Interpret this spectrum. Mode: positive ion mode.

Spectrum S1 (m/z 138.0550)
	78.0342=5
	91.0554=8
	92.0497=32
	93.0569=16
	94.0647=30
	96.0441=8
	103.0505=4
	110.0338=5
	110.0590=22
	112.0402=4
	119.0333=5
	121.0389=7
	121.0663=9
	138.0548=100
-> The ion is C7H8NO2+. Estimated probability 1.00. RT 0.3 min.
Peaks: 78.0342 C5H4N+ (loss of C2H4O2); 92.0497 C6H6N+ (loss of CH2O2); 93.0569 C6H7N+•; 94.0647 C6H8N+ (loss of CO2); 96.0441 C5H6NO+ (loss of C2H2O); 110.0590 C6H8NO+ (loss of CO); 112.0402 C5H6NO2+ (loss of C2H2); 138.0548 C7H8NO2+ (precursor)

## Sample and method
Source given for the study: food metagenome
MS platform: maXis
Material: raw green onion
Method: dilution 1x
Data set: GFOP - subsets - Qemistree
Tags: food, global foodomics
Accession: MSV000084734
